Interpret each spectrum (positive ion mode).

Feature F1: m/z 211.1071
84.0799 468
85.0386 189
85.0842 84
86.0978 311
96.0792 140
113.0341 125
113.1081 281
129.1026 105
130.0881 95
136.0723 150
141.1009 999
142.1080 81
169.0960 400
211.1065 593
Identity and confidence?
Ion formula C10H15N2O3+; adduct and structure open. Possibly formed in the source. Estimated probability 0.99. RT 0.7 min.
Peak assignments: 211.1065: precursor; 169.0960: C8H13N2O2+ (C2H2O lost); 141.1009: C7H13N2O+ (C3H2O2 lost); 129.1026: C6H13N2O+ (C4H2O2 lost); 113.1081: C6H13N2+ (C4H2O3 lost); 113.0341: C4H5N2O2+ (C6H10O lost); 96.0792: C6H10N+; 85.0386: C3H5N2O+; 84.0799: C5H10N+

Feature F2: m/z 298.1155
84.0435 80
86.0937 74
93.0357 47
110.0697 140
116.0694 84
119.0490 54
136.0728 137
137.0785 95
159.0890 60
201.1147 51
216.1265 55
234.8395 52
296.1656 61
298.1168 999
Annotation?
Ion formula C14H17N3NaO3+; adduct and structure open. Another ion of the same compound would help confirm this. Estimated probability 0.96. RT 1.1 min.
Peak assignments: 298.1168: precursor; 201.1147: C13H15NO+•; 159.0890: C8H12N2Na+; 136.0728: C6H11NNaO+; 119.0490: C8H7O+; 116.0694: C5H10NO2+; 84.0435: C4H6NO+

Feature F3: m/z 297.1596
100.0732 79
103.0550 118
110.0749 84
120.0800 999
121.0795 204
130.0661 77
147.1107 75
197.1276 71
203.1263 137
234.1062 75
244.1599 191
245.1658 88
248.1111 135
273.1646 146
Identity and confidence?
Ion C18H21N2O2+, likely [M+H]+ of C18H20N2O2; structure open. Estimated probability 0.95. RT 1.8 min.
Peak assignments: 197.1276: C10H17N2O2+; 120.0800: C8H10N+

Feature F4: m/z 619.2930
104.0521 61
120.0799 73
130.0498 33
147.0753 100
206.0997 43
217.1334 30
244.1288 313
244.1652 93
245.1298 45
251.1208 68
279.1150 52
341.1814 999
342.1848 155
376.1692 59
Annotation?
Ion C29H43N6O7S+, likely [M+H]+ of C29H42N6O7S; structure open. Estimated probability 0.96. RT 2.4 min.
Peak assignments: 244.1652: C11H22N3O3+; 244.1288: C10H18N3O4+; 206.0997: C12H16NS+; 147.0753: C5H11N2O3+; 120.0799: C8H10N+; 104.0521: C4H10NS+
Ranked candidates for C29H42N6O7S [M+H]+: CSCCC(N)C(=O)NC(Cc1ccccc1)C(=O)N1CCCC1C(=O)N1CCCC1C(=O)NC(CCC(N)=O)C(=O)O (in silico): 0.22; not listed: 0.78

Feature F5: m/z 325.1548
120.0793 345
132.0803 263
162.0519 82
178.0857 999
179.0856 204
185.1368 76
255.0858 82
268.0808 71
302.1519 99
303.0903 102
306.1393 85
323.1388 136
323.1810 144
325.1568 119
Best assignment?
Ion C19H21N2O3+, likely [M+H]+ of C19H20N2O3; structure open. Estimated probability 0.94. RT 3.1 min.
Peak assignments: 325.1568: precursor; 179.0856: C14H11+; 178.0857: C10H12NO2+; 132.0803: C9H10N+; 120.0793: C8H10N+

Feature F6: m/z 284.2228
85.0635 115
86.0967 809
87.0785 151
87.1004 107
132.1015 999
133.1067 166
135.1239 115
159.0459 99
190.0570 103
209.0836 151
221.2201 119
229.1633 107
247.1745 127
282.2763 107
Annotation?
Ion C16H30NO3+, likely [M+H]+ of C16H29NO3; structure open. Likely class: Carboxylic acids and derivatives. Estimated probability 0.94. RT 4.1 min.
Peak assignments: 132.1015: C6H14NO2+; 86.0967: C5H12N+; 85.0635: C5H9O+

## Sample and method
Acquired on: maXis
Run type: blank
Method: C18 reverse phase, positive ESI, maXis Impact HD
Dataset: HMP cultures full set
